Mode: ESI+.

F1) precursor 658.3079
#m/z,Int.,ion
163.0755,999,C10H11O2+
345.1700,991,C20H25O5+
327.1595,599,C20H23O4+
147.0806,443,C10H11O+
145.0650,231,C10H9O+
135.0806,204,C9H11O+
107.0860,113,C8H11+
137.0964,88,C9H13O+
129.0700,85,C10H9+
121.1014,67,C9H13+
109.1016,61,C8H13+
133.0650,58,C9H9O+
165.0916,56,C10H13O2+
161.0598,40,
153.0912,38,
315.1583,37,
297.1482,37,
119.0860,34,
117.0701,29,
91.0549,29,
81.0705,28,
105.0703,26,
Call: C31H48NO14+; most likely C31H44O14 as [M+NH4]+. No structure assigned. Another ion of the same compound would help confirm this. Retention time: 5.3 min.

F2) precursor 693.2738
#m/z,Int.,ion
575.2103,999,
385.1628,559,C20H26NaO6+
693.2742,260,precursor
369.1678,254,C20H26NaO5+
367.1505,80,C20H24NaO5+
205.0834,79,C10H14NaO3+
231.0474,60,C7H12NaO7+
229.0324,46,C7H10NaO7+
485.2156,27,
385.2138,27,
393.1160,26,
181.0852,21,
457.1845,21,
363.1042,18,
532.0033,18,
492.1579,18,
685.1470,16,
462.3353,15,
224.8018,15,
195.9434,13,
Call: C32H46NaO15+; most likely C32H46O15 as [M+Na]+. No structure assigned. Retention time: 5.4 min.

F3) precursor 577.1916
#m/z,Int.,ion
167.0703,999,C9H11O3+
191.0705,641,C11H11O3+
351.1231,631,C21H19O5+
337.1075,629,C20H17O5+
217.0861,545,C13H13O3+
369.1331,406,C21H21O6+
193.0861,346,C11H13O3+
319.0961,289,C20H15O4+
321.1108,265,C20H17O4+
305.0811,218,C19H13O4+
215.0700,205,C13H11O3+
357.1335,204,C20H21O6+
327.1219,182,C19H19O5+
289.0856,160,C19H13O3+
173.0604,158,C11H9O2+
353.1386,151,C21H21O5+
339.1219,140,C20H19O5+
307.0972,115,C19H15O4+
279.1018,105,C18H15O3+
173.0458,91,
163.0754,86,C10H11O2+
334.4150,83,
Call: Best ion formula, uncertain: C28H33O13+. Retention time: 5.4 min.

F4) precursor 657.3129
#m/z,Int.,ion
121.1015,999,C9H13+
149.0964,431,C10H13O+
81.0706,162,C6H9+
123.1171,162,C9H15+
93.0704,123,C7H9+
125.0596,109,C7H9O2+
311.1472,96,
167.1066,88,C10H15O2+
107.0860,82,C8H11+
265.1509,78,
82.9302,69,
95.0864,58,C7H11+
219.1034,55,
127.0385,54,C6H7O3+
76.8923,54,
95.0285,51,
Call: Ion formula C32H49O14+; adduct and structure open. Retention time: 5.4 min.

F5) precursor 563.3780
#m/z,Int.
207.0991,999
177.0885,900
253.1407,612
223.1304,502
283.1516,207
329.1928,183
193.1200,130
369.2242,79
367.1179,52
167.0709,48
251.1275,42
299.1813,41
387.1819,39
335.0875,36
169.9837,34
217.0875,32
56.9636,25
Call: Unassigned. Retention time: 5.5 min.

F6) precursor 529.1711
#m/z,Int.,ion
351.1231,999,C21H19O5+
319.0968,557,C20H15O4+
349.1069,185,C21H17O5+
367.1183,184,C21H19O6+
335.0914,72,C20H15O5+
320.1056,47,
291.1026,38,
336.0994,37,
301.0859,32,
307.0970,17,
289.0859,17,
290.0928,17,
352.1338,14,
107.0863,13,
321.1110,12,
385.4726,10,
70.8765,10,
Call: Ion formula C27H29O11+; adduct and structure open. Another ion of the same compound would help confirm this. Retention time: 5.5 min.

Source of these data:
Organism or sample type: Penstemon hirsutus
Mass spectrometer: Orbitrap Fusion
Setting: botanical garden, adult live plants
Material: stem
Title: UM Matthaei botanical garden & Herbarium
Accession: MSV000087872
